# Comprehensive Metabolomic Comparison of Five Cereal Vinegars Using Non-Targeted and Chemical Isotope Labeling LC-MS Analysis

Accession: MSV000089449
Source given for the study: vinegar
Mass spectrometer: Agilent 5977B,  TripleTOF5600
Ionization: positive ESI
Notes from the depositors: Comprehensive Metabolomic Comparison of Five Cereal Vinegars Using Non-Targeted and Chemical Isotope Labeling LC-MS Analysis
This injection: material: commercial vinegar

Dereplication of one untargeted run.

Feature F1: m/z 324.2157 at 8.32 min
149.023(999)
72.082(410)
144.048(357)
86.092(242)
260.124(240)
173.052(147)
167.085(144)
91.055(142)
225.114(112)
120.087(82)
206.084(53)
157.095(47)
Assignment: Composition C18H30NO4+; not identified further. Likely class: Benzene and substituted derivatives. (p = 0.91).
Fragment ions: 225.114: C12H17O4+ (loss of C6H13N); 167.085: C13H11+ (loss of C5H19NO4); 149.023: C8H5O3+ (loss of C10H25NO); 91.055: C7H7+

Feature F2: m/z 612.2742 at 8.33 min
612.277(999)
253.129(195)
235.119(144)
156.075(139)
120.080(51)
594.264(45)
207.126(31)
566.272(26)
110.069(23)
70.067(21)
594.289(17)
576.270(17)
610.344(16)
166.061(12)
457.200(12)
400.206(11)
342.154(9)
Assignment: Likely formula C29H37N7O8 ([M+H]+, ion C29H38N7O8+). (p = 0.98).
Fragment ions: 612.277: C29H38N7O8+ (precursor); 566.272: C28H36N7O6+ (loss of CH2O2); 457.200: C24H29N2O7+ (loss of C5H9N5O); 207.126: C12H17NO2+•; 166.061: C7H8N3O2+

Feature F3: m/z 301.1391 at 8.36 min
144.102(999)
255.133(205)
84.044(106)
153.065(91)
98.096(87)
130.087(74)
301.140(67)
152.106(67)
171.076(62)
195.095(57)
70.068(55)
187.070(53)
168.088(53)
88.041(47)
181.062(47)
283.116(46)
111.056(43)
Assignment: Likely formula C13H20N2O6 ([M+H]+, ion C13H21N2O6+). Likely class: Carboxylic acids and derivatives. (p = 0.94).
Fragment ions: 301.140: C13H21N2O6+ (precursor); 255.133: C12H19N2O4+ (loss of CH2O2); 181.062: C8H9N2O3+ (loss of C5H12O3); 171.076: C7H11N2O3+ (loss of C6H10O3); 168.088: C5H14NO5+ (loss of C8H7NO); 144.102: C7H14NO2+ (loss of C6H7NO4); 130.087: C6H12NO2+ (loss of C7H9NO4); 111.056: C5H7N2O+ (loss of C8H14O5); 98.096: C6H12N+; 84.044: C4H6NO+

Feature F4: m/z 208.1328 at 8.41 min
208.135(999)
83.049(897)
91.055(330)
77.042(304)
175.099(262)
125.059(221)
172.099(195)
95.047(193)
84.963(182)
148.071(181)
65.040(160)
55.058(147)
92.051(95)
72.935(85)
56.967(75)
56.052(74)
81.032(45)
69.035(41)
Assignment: Composition C12H18NO2+; not identified further. (p = 0.96).
Fragment ions: 208.135: C12H18NO2+ (precursor); 175.099: C11H13NO+•; 125.059: C7H9O2+ (loss of C5H9N); 91.055: C7H7+ (loss of C5H11NO2); 83.049: C5H7O+ (loss of C7H11NO)

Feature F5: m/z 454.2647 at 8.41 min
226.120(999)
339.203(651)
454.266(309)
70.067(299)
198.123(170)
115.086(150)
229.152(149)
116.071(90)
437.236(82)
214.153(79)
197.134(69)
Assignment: Likely formula C21H35N5O6 ([M+H]+, ion C21H36N5O6+). (p = 0.99).
Possible structures for C21H35N5O6 [M+H]+ (probability): 0.06 CCC(C)C(NC(=O)C(CCC(N)=O)NC(=O)C1CCCN1)C(=O)N1CCCC1C(=O)O (in silico); 0.06 CC(C)CC(NC(=O)C(CCC(N)=O)NC(=O)C1CCCN1)C(=O)N1CCCC1C(=O)O (in silico); 0.88 not listed
Fragment ions: 454.266: C21H36N5O6+ (precursor); 339.203: C16H27N4O4+ (loss of C5H9NO2); 226.120: C10H16N3O3+; 116.071: C5H10NO2+; 115.086: C5H11N2O+

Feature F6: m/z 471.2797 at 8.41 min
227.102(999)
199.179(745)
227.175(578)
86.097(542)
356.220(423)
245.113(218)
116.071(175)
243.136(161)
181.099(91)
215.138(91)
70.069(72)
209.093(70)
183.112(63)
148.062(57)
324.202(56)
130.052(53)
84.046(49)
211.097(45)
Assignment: Likely formula C22H38N4O7 ([M+H]+, ion C22H39N4O7+). (p = 0.98).
Fragment ions: 356.220: C17H30N3O5+ (loss of C5H9NO2); 324.202: C14H30NO7+ (loss of C8H9N3); 245.113: C10H17N2O5+; 243.136: C11H19N2O4+; 227.175: C12H23N2O2+; 227.102: C10H15N2O4+; 215.138: C10H19N2O3+; 209.093: C10H13N2O3+; 183.112: C9H15N2O2+; 181.099: C9H13N2O2+; 116.071: C5H10NO2+; 86.097: C5H12N+; 84.046: C4H6NO+

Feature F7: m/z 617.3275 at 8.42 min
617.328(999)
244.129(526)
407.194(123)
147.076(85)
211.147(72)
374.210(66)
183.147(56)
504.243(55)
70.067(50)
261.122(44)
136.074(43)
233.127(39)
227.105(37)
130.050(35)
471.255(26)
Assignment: Likely formula C30H44N6O8 ([M+H]+, ion C30H45N6O8+). (p = 0.99).
Fragment ions: 617.328: C30H45N6O8+ (precursor); 504.243: C24H34N5O7+ (loss of C6H11NO); 471.255: C20H35N6O7+ (loss of C10H10O); 407.194: C19H27N4O6+; 244.129: C10H18N3O4+; 227.105: C11H11N6+; 147.076: C5H11N2O3+; 130.050: C5H8NO3+

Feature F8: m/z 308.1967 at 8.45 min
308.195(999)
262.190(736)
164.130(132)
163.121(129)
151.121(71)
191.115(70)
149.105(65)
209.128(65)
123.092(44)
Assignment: Composition C16H26N3O3+; not identified further. (p = 1.00).
Fragment ions: 308.195: C16H26N3O3+ (precursor); 262.190: C15H24N3O+ (loss of CH2O2); 209.128: C11H17N2O2+ (loss of C5H9NO); 123.092: C7H11N2+ (loss of C9H15NO3)

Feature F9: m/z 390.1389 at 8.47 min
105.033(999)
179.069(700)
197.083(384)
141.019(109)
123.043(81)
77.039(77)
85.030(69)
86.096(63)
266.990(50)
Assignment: Composition C16H24NO10+; not identified further. (p = 1.00).
Fragment ions: 197.083: C13H11NO+•; 141.019: C6H5O4+; 105.033: C7H5O+; 85.030: C4H5O2+; 77.039: C6H5+

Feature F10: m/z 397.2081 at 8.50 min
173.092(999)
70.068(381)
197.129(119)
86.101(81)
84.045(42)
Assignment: Likely formula C18H28N4O6 ([M+H]+, ion C18H29N4O6+). Likely class: Polypeptides. (p = 0.94).
Fragment ions: 197.129: C10H17N2O2+; 173.092: C7H13N2O3+; 84.045: C4H6NO+

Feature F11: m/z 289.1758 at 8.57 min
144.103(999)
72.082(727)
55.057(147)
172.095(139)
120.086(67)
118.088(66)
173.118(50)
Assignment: Likely formula C13H24N2O5 ([M+H]+, ion C13H25N2O5+). Likely class: Carboxylic acids and derivatives. (p = 0.99).
Fragment ions: 173.118: C9H17O3+ (loss of C4H8N2O2); 144.103: C7H14NO2+ (loss of C6H11NO3); 72.082: C4H10N+

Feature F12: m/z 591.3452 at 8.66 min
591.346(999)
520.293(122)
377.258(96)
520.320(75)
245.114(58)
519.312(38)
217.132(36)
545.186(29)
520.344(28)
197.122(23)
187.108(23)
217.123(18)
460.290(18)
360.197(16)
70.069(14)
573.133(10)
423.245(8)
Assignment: Likely formula C27H48N6O7 ([M+Na]+, ion C27H48N6NaO7+). This ion alone may not settle the call. (p = 0.92).
Fragment ions: 591.346: C27H48N6NaO7+ (precursor); 423.245: C20H36N2NaO6+ (loss of C7H12N4O); 217.132: C11H18N2NaO+; 217.123: C14H17O2+; 187.108: C8H15N2O3+
